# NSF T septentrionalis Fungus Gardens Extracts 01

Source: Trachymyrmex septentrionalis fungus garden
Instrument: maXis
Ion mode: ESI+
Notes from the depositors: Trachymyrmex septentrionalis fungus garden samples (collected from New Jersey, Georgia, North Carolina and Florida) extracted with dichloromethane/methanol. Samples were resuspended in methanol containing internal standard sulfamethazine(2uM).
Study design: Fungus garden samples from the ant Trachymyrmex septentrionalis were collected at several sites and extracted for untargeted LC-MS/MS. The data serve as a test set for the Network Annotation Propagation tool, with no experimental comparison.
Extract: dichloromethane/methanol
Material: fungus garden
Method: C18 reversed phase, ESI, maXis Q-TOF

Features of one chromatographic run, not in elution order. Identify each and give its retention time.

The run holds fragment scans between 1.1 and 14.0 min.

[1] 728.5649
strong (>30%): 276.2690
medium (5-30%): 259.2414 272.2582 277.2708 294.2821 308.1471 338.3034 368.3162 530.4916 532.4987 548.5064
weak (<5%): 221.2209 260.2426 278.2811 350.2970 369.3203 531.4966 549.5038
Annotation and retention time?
Lipid HexCer 35:2;O3 (C41H77NO9, [M+H]+); chains and positions are not fixed. RT = 9.70 min.
Assigned peaks: m/z 259.2414 C19H31+; m/z 272.2582 C16H34NO2+; m/z 276.2690 C19H34N+; m/z 338.3034 C21H40NO2+; m/z 368.3162 C22H42NO3+; m/z 530.4916 C35H64NO2+; m/z 549.5038 C39H65O+

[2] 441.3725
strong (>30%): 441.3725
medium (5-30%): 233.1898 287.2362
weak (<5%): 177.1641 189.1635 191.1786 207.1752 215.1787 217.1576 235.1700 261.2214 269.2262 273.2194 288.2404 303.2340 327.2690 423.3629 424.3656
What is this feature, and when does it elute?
Ion formula C30H49O2+; adduct and structure open. Class: Prenol lipids. RT = 8.97 min.
Assigned peaks: m/z 177.1641 C13H21+; m/z 189.1635 C14H21+; m/z 191.1786 C14H23+; m/z 207.1752 C14H23O+; m/z 215.1787 C16H23+; m/z 217.1576 C15H21O+; m/z 233.1898 C16H25O+; m/z 235.1700 C15H23O2+; m/z 261.2214 C18H29O+; m/z 269.2262 C20H29+; m/z 287.2362 C20H31O+; m/z 327.2690 C23H35O+; m/z 423.3629 C30H47O+ loss of H2O; m/z 441.3725 C30H49O2+ (precursor)

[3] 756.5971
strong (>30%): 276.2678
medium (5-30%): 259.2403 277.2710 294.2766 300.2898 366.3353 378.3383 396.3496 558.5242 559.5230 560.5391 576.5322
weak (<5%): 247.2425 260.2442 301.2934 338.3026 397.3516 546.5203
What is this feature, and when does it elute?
Likely formula C43H81NO9 ([M+H]+, ion C43H82NO9+). Class: Sphingolipids. RT = 10.20 min.
Assigned peaks: m/z 276.2678 C19H34N+; m/z 300.2898 C18H38NO2+; m/z 366.3353 C23H44NO2+; m/z 558.5242 C37H68NO2+; m/z 559.5230 C41H67+; m/z 560.5391 C37H70NO2+; m/z 576.5322 C37H70NO3+

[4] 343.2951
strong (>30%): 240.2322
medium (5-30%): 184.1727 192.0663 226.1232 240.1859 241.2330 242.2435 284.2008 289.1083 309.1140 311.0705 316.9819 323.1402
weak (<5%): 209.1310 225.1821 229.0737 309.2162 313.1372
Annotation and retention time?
Ion formula C19H39N2O3+; adduct and structure open. Class: Carboxylic acids and derivatives. RT = 5.20 min.
Assigned peaks: m/z 240.2322 C15H30NO+

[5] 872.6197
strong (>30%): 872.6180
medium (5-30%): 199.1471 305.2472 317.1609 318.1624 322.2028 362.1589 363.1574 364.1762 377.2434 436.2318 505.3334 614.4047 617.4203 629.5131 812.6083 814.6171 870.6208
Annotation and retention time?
Level 3: PE 46:8 | C51H86NO8P | [M+H]+. Only the total of carbons and double bonds is known. RT = 10.85 min.
Assigned peaks: m/z 199.1471 C15H19+; m/z 305.2472 C20H33O2+; m/z 377.2434 C19H38O5P+; m/z 505.3334 C29H48NO4P+•; m/z 617.4203 C36H60NO5P+•; m/z 629.5131 C40H69O5+; m/z 812.6083 C50H85O6P+•; m/z 872.6180 C51H87NO8P+ (precursor)

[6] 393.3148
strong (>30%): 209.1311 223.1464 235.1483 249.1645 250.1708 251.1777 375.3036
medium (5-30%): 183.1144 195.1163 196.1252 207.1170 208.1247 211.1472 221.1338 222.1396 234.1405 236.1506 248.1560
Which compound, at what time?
Best ion formula, uncertain: C28H41O+. RT = 8.75 min.
Assigned peaks: m/z 195.1163 C15H15+; m/z 196.1252 C15H16+•; m/z 207.1170 C16H15+; m/z 208.1247 C16H16+•; m/z 211.1472 C16H19+; m/z 222.1396 C17H18+•; m/z 234.1405 C18H18+•; m/z 235.1483 C18H19+; m/z 248.1560 C19H20+•; m/z 249.1645 C19H21+; m/z 250.1708 C19H22+•; m/z 375.3036 C28H39+ loss of H2O

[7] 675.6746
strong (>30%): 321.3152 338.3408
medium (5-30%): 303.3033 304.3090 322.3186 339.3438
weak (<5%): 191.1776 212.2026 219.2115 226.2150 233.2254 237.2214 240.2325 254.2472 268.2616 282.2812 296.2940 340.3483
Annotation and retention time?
Ion formula C44H87N2O2+; adduct and structure open. Class: Fatty Acyls. RT = 9.25 min.
Assigned peaks: m/z 254.2472 C16H32NO+; m/z 303.3033 C22H39+; m/z 321.3152 C22H41O+; m/z 338.3408 C22H44NO+

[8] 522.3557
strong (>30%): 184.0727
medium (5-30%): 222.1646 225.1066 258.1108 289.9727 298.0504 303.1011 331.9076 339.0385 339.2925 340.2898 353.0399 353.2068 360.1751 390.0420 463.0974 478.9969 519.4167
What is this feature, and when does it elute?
Ion formula C26H53NO7P+; adduct and structure open. Class: Glycerophospholipids. RT = 6.58 min.
Assigned peaks: m/z 184.0727 C5H15NO4P+; m/z 258.1108 C8H21NO6P+; m/z 353.2068 C16H34O6P+
